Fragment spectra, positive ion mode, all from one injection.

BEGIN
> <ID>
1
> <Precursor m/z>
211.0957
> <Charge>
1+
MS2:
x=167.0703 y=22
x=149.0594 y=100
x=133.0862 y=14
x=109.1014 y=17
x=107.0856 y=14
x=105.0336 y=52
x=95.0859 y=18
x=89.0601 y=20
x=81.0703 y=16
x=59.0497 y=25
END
Ion formula C11H15O4+; adduct and structure open. Class: Benzene and substituted derivatives. Retention time: 7.3 min.
Peak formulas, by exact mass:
  167.0703 C9H11O3+ (C2H4O lost)
  149.0594 C9H9O2+ (C2H6O2 lost)
  109.1014 C8H13+
  107.0856 C8H11+
  105.0336 C7H5O+
  95.0859 C7H11+
  89.0601 C4H9O2+
  81.0703 C6H9+
  59.0497 C3H7O+

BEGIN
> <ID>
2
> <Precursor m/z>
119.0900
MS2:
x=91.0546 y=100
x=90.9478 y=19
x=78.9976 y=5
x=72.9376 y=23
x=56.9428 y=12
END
Not annotated. Retention time: 5.1 min.

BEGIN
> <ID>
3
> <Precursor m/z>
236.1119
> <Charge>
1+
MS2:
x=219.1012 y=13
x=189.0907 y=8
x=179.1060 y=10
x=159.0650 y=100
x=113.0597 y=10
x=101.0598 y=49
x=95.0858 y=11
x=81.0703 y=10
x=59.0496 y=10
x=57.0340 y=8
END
C9H18NO6+; most likely C9H14O6 as [M+NH4]+. No structure assigned. Retention time: 7.5 min.
Peak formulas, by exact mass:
  159.0650 C7H11O4+ (C2H7NO2 lost)
  113.0597 C6H9O2+
  101.0598 C5H9O2+
  95.0858 C7H11+
  81.0703 C6H9+
  59.0496 C3H7O+
  57.0340 C3H5O+
Chance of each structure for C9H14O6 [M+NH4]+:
  1,1-diacetyloxypropan-2-yl acetate, CC(=O)OC(C)C(OC(C)=O)OC(C)=O 0.34
  triacetin, CC(=O)OCC(COC(C)=O)OC(C)=O 0.19
  3,3-diacetyloxypropyl acetate, CC(=O)OCCC(OC(C)=O)OC(C)=O 0.04
  not listed 0.43

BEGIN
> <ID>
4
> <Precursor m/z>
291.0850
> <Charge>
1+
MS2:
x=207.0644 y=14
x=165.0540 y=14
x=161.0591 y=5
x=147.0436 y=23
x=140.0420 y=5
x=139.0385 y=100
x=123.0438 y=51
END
Level 2: epicatechin | C15H14O6 | [M+H]+ | Oc1cc(O)c2c(c1)OC(c1ccc(O)c(O)c1)C(O)C2 The spectrum does not separate it from 3`,4,4`,5,7-Pentahydroxyflavan (Oc1cc(O)c2c(c1)OC(c1ccc(O)c(O)c1)CC2O). (Flavonoids). Retention time: 6.5 min.
Peak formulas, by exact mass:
  207.0644 C11H11O4+ (C4H4O2 lost)
  165.0540 C9H9O3+
  161.0591 C10H9O2+
  147.0436 C9H7O2+
  139.0385 C7H7O3+
  123.0438 C7H7O2+

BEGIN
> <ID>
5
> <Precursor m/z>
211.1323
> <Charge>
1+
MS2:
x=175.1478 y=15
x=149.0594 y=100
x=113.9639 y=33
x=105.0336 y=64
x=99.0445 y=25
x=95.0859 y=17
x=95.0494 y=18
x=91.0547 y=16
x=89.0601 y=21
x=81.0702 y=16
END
C12H19O3+; most likely C12H18O3 as [M+H]+. No structure assigned. Retention time: 5.5 min.
Peak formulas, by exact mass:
  149.0594 C9H9O2+ (C3H10O lost)
  105.0336 C7H5O+
  99.0445 C5H7O2+
  95.0859 C7H11+
  95.0494 C6H7O+
  91.0547 C7H7+
  81.0702 C6H9+

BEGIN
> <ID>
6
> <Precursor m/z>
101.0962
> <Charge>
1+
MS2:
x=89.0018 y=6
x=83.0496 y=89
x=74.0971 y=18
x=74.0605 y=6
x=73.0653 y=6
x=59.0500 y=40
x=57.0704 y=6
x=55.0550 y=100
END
C6H13O+; most likely C6H12O as [M+H]+. No structure assigned. Retention time: 3.3 min.
Peak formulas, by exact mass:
  73.0653 C4H9O+ (C2H4 lost)
  59.0500 C3H7O+ (C3H6 lost)
  57.0704 C4H9+ (C2H4O lost)
  55.0550 C4H7+ (C2H6O lost)
Chance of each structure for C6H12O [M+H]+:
  3-Hexen-1-ol, CCC=CCCO 0.27
  1-hexen-3-ol, C=CC(O)CCC 0.07
  Methyl isobutyl ketone, CC(=O)CC(C)C 0.06
  3-Methyl-1-penten-3-ol, C=CC(C)(O)CC 0.05
  not listed 0.55

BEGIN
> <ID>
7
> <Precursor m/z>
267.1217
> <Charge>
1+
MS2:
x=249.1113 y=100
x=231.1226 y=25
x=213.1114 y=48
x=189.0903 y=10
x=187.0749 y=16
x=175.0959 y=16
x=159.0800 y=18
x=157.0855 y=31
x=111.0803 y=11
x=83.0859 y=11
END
C14H19O5+; most likely C14H18O5 as [M+H]+. No structure assigned. Retention time: 7.5 min.
Peak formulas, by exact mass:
  249.1113 C14H17O4+ (H2O lost)
  213.1114 C11H17O4+ (C3H2O lost)
  189.0903 C12H13O2+ (C2H6O3 lost)
  187.0749 C12H11O2+ (C2H8O3 lost)
  175.0959 C8H15O4+ (C6H4O lost)
  159.0800 C11H11O+
  157.0855 C8H13O3+
  111.0803 C7H11O+
  83.0859 C6H11+
Chance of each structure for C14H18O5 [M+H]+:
  3-methoxyl-botryosphaerone D, CCc1c(OC)cc2c(c1O)C(=O)CC(OC)C2O 0.09
  COc1cc2c(c(O)c1C(C)OC)C(=O)CCC2O 0.03
  not listed 0.88

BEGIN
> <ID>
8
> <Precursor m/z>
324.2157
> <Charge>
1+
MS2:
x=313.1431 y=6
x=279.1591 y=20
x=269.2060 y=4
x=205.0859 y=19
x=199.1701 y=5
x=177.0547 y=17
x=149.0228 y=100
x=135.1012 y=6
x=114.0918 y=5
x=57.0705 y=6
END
C18H30NO4+; most likely C18H26O4 as [M+NH4]+. No structure assigned. Class: Benzene and substituted derivatives. Retention time: 4.8 min.
Peak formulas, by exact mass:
  279.1591 C16H23O4+ (C2H7N lost)
  199.1701 C12H23O2+
  177.0547 C10H9O3+
  149.0228 C8H5O3+
  135.1012 C6H15O3+
  57.0705 C4H9+

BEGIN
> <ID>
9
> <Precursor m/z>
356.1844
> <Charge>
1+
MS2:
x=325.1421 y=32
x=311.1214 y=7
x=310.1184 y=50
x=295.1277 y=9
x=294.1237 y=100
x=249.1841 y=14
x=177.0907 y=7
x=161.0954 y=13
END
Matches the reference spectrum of Glaucine. Formula C21H25NO4, ion [M+H]+, structure COc1cc2c(cc1OC)-c1c(OC)c(OC)cc3c1C(C2)N(C)CC3. Regioisomers cannot be ruled out by MS2. Belongs to Alkaloids and derivatives / Aporphines. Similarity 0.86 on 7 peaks. Retention time: 7.4 min.
Peak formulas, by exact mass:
  325.1421 C20H21O4+ (CH5N lost)
  310.1184 C19H18O4+•
  294.1237 C19H18O3+•

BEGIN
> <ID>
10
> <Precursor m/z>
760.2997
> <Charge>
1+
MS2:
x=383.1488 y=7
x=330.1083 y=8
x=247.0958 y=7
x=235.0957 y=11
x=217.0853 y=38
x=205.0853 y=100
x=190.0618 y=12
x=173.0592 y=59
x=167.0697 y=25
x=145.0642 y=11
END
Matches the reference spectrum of Eleutheroside E. Formula C34H46O18, ion [M+NH4]+, structure c1(C2OCC3C(c4cc(OC)c(OC5OC(CO)C(O)C(O)C5O)c(OC)c4)OCC23)cc(OC)c(OC2OC(CO)C(O)C(O)C2O)c(OC)c1. Stereochemistry is not determined. Compound class: Lignans, neolignans and related compounds / Lignan glycosides. Retention time: 7.3 min.
Peak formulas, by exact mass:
  383.1488 C22H23O6+
  247.0958 C14H15O4+
  235.0957 C13H15O4+
  217.0853 C13H13O3+
  205.0853 C12H13O3+
  190.0618 C11H10O3+•
  173.0592 C11H9O2+
  167.0697 C9H11O3+

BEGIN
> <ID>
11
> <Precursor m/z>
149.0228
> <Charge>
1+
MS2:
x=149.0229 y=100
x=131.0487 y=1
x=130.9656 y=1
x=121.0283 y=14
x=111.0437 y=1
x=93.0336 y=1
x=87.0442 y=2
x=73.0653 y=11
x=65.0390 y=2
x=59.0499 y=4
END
Ion formula C8H5O3+; adduct and structure open. Possibly formed in the source. Retention time: 6.7 min.
Peak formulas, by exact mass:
  149.0229 precursor
  121.0283 C7H5O2+ (CO lost)
  93.0336 C6H5O+ (C2O2 lost)
  65.0390 C5H5+ (C3O3 lost)

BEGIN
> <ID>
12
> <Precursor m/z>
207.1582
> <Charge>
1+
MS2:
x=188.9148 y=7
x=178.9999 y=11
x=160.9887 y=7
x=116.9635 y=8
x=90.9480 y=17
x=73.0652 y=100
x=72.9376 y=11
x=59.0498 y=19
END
C10H23O4+; most likely C10H22O4 as [M+H]+. No structure assigned. Class: Organooxygen compounds. Retention time: 6.1 min.
Peak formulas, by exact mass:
  73.0652 C4H9O+
  59.0498 C3H7O+
Chance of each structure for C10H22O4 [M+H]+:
  COCC(C)OCC(C)OCC(C)O 0.42
  2-[2-(2-methoxypropoxy)propoxy]propan-1-ol, COC(C)COC(C)COC(C)CO 0.08
  1-[2-(2-methoxypropoxy)propoxy]propan-2-ol, COC(C)COC(C)COCC(C)O 0.04
  1-[2-(1-methoxypropan-2-yloxy)propoxy]propan-2-ol, COCC(C)OC(C)COCC(C)O 0.03
  1-[1-(2-methoxypropoxy)propan-2-yloxy]propan-2-ol, COC(C)COCC(C)OCC(C)O 0.03
  not listed 0.40

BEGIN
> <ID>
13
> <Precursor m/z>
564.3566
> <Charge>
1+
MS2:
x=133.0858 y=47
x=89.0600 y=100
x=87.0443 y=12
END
dodecaethylene glycol, OCCOCCOCCOCCOCCOCCOCCOCCOCCOCCOCCOCCO; C24H50O13, [M+NH4]+. No standard was run. Class: Organooxygen compounds. Retention time: 7.3 min.
Peak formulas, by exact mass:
  133.0858 C6H13O3+ (*CCOCCOCCO)
  89.0600 C4H9O2+ (*CCOCCO)
  87.0443 C4H7O2+
Chance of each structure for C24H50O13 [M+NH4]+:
  dodecaethylene glycol, OCCOCCOCCOCCOCCOCCOCCOCCOCCOCCOCCOCCO 0.96
  not listed 0.04

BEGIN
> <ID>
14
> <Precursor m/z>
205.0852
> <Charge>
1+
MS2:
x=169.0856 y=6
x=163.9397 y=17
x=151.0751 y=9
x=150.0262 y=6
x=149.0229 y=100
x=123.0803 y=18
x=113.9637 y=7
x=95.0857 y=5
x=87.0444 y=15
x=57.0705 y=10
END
Ion formula C12H13O3+; adduct and structure open. Retention time: 4.7 min.
Peak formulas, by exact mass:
  151.0751 C9H11O2+ (C3H2O lost)
  149.0229 C8H5O3+ (C4H8 lost)
  123.0803 C8H11O+ (C4H2O2 lost)
  87.0444 C4H7O2+
  57.0705 C4H9+
Chance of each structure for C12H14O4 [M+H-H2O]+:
  Diethyl phthalate, CCOC(=O)c1ccccc1C(=O)OCC 0.26
  Monobutyl phthalate, CCCCOC(=O)c1ccccc1C(=O)O 0.10
  not listed 0.64

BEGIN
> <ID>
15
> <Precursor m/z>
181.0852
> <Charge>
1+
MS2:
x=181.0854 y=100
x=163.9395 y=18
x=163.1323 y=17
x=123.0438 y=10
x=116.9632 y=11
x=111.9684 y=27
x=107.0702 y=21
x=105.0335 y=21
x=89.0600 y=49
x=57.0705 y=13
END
C10H13O3+; most likely C10H12O3 as [M+H]+. No structure assigned. Class: Benzene and substituted derivatives. Retention time: 7.0 min.
Peak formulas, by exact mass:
  181.0854 precursor
  123.0438 C7H7O2+ (C3H6O lost)
  105.0335 C7H5O+ (C3H8O2 lost)
  89.0600 C4H9O2+ (C6H4O lost)
  57.0705 C4H9+

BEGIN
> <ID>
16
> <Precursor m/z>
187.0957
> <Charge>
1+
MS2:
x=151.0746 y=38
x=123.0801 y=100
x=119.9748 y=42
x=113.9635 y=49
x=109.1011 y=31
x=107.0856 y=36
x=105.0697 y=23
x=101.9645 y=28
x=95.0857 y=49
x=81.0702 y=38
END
C9H15O4+; most likely C9H14O4 as [M+H]+. No structure assigned. Retention time: 6.7 min.
Peak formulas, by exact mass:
  151.0746 C9H11O2+ (2 H2O lost)
  123.0801 C8H11O+ (CH2O2 + H2O lost)
  109.1011 C8H13+ (CH2O4 lost)
  107.0856 C8H11+ (CH4O4 lost)
  105.0697 C8H9+ (CH6O4 lost)
  95.0857 C7H11+ (C2H4O4 lost)
  81.0702 C6H9+

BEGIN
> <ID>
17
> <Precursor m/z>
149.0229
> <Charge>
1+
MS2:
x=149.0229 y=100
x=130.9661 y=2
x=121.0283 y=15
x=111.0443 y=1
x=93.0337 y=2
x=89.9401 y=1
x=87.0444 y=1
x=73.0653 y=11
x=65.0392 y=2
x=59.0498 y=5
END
Ion formula C8H5O3+; adduct and structure open. Retention time: 5.6 min.
Peak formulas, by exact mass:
  149.0229 precursor
  121.0283 C7H5O2+ (CO lost)
  93.0337 C6H5O+ (C2O2 lost)
  65.0392 C5H5+ (C3O3 lost)

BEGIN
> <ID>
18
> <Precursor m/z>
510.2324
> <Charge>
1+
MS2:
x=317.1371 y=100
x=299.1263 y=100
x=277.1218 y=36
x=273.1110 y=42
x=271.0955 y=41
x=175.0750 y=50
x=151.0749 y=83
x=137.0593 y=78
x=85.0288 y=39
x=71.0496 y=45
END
[M+NH4]+ of C25H32O10. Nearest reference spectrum Massonianoside B, COc1cc(C2Oc3c(O)cc(CCCO)cc3C2CO)ccc1OC1OC(C)C(O)C(O)C1O; the fit is partial, so an isomer is as likely. (Phenylpropanoids and polyketides > 2-arylbenzofuran flavonoids). Retention time: 7.5 min.
Peak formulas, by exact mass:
  317.1371 C18H21O5+
  299.1263 C18H19O4+
  273.1110 C16H17O4+
  271.0955 C16H15O4+
  175.0750 C11H11O2+
  151.0749 C9H11O2+
  137.0593 C8H9O2+
  85.0288 C4H5O2+
  71.0496 C4H7O+

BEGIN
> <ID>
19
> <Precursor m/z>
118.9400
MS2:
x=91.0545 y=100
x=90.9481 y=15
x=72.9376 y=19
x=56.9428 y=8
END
Unknown. Retention time: 4.7 min.

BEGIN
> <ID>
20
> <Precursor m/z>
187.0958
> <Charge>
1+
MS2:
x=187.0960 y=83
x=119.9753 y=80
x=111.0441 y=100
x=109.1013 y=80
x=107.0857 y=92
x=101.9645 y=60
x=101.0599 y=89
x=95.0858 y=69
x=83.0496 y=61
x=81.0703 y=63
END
Ion formula C9H15O4+; adduct and structure open. Retention time: 7.3 min.
Peak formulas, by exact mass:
  187.0960 precursor
  111.0441 C6H7O2+ (C3H8O2 lost)
  109.1013 C8H13+ (CH2O4 lost)
  107.0857 C8H11+ (CH4O4 lost)
  101.0599 C5H9O2+ (C4H6O2 lost)
  95.0858 C7H11+ (C2H4O4 lost)
  83.0496 C5H7O+
  81.0703 C6H9+

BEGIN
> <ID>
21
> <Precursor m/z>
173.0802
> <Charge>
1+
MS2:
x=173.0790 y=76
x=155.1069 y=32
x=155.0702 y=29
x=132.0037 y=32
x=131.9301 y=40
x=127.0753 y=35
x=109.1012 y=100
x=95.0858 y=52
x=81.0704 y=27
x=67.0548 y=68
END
Unassigned. Retention time: 7.3 min.

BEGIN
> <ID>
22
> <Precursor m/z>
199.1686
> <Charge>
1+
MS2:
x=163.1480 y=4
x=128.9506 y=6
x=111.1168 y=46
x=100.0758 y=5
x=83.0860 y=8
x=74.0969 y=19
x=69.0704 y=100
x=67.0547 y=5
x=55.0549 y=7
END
Ion formula C12H23O2+; adduct and structure open. Retention time: 4.7 min.
Peak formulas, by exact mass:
  163.1480 C12H19+ (2 H2O lost)
  111.1168 C8H15+ (C4H8O2 lost)
  83.0860 C6H11+
  69.0704 C5H9+
  67.0547 C5H7+
  55.0549 C4H7+

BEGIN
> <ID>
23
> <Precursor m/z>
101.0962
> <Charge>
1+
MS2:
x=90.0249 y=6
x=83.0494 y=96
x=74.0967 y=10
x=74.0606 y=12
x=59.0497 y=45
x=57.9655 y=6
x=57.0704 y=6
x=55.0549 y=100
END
C6H13O+; most likely C6H12O as [M+H]+. No structure assigned. Retention time: 3.8 min.
Peak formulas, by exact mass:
  59.0497 C3H7O+ (C3H6 lost)
  57.0704 C4H9+ (C2H4O lost)
  55.0549 C4H7+ (C2H6O lost)
Chance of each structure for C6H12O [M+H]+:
  3-Hexen-1-ol, CCC=CCCO 0.27
  1-hexen-3-ol, C=CC(O)CCC 0.07
  Methyl isobutyl ketone, CC(=O)CC(C)C 0.06
  3-Methyl-1-penten-3-ol, C=CC(C)(O)CC 0.05
  not listed 0.55

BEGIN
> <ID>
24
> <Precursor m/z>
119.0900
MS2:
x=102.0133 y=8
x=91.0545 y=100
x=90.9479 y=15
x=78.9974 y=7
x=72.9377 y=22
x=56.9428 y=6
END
No annotation. Retention time: 4.7 min.

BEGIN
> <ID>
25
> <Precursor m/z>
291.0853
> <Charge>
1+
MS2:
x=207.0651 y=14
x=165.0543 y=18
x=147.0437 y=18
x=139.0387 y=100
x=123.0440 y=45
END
Level 2: epicatechin | C15H14O6 | [M+H]+ | c1c(O)cc2c(c1O)CC(O)C(c1ccc(O)c(O)c1)O2 The isomer 3`,4,4`,5,7-Pentahydroxyflavan (Oc1cc(O)c2c(c1)OC(c1ccc(O)c(O)c1)CC2O) fits about as well. Compound class: Phenylpropanoids and polyketides / Flavonoids. Retention time: 7.4 min.
Peak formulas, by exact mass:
  207.0651 C11H11O4+ (C4H4O2 lost)
  165.0543 C9H9O3+
  147.0437 C9H7O2+
  139.0387 C7H7O3+
  123.0440 C7H7O2+

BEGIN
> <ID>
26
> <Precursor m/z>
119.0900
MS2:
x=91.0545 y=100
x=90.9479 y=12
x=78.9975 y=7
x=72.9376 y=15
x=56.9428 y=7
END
No confident match or formula. Retention time: 5.6 min.

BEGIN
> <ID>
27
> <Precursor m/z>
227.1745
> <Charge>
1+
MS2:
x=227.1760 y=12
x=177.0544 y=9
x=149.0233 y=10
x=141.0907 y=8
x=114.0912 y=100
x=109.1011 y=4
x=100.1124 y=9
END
Ion formula C12H23N2O2+; adduct and structure open. Retention time: 3.7 min.
Peak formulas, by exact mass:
  227.1760 precursor
  141.0907 C8H13O2+ (C4H10N2 lost)
  114.0912 C6H12NO+
  109.1011 C8H13+
  100.1124 C6H14N+

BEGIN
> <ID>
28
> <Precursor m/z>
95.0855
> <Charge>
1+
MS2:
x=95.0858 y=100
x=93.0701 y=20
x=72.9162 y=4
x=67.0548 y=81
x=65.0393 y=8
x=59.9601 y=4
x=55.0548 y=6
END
Ion formula C7H11+; adduct and structure open. Retention time: 4.8 min.
Peak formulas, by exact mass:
  95.0858 precursor
  67.0548 C5H7+ (C2H4 lost)
  65.0393 C5H5+ (C2H6 lost)
  55.0548 C4H7+ (C3H4 lost)
Chance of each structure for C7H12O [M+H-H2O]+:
  2E,4Z-Heptadien-1-ol, CCC=CC=CCO 0.13
  not listed 0.87

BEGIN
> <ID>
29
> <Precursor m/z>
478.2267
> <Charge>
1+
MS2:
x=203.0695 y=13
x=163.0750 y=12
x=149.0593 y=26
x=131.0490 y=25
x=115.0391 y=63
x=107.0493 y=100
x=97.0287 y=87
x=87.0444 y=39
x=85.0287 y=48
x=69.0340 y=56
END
Level 3: C21H32O11 | [M+NH4]+ | CC(CCc1ccc(O)cc1)OC1OC(COC2OCC(O)(CO)C2O)C(O)C(O)C1O or isomer. Belongs to Lipids and lipid-like molecules / Fatty Acyls. Retention time: 7.3 min.
Peak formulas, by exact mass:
  203.0695 C12H11O3+
  149.0593 C9H9O2+
  131.0490 C9H7O+
  115.0391 C5H7O3+
  107.0493 C7H7O+
  97.0287 C5H5O2+
  87.0444 C4H7O2+
  85.0287 C4H5O2+
  69.0340 C4H5O+

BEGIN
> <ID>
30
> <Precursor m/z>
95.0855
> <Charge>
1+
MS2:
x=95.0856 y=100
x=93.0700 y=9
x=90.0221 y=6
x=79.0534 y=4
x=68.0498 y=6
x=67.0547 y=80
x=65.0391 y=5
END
Ion formula C7H11+; adduct and structure open. Retention time: 3.9 min.
Peak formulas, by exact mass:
  95.0856 precursor
  79.0534 C6H7+ (CH4 lost)
  67.0547 C5H7+ (C2H4 lost)
  65.0391 C5H5+ (C2H6 lost)

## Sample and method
Listed for the study as a whole: Bacteria, Fungi
Instrument: Q Exactive Plus
Preparation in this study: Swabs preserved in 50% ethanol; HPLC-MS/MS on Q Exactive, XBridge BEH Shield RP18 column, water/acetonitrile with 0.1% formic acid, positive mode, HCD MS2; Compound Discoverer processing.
Material: building material coupon swab
Setting: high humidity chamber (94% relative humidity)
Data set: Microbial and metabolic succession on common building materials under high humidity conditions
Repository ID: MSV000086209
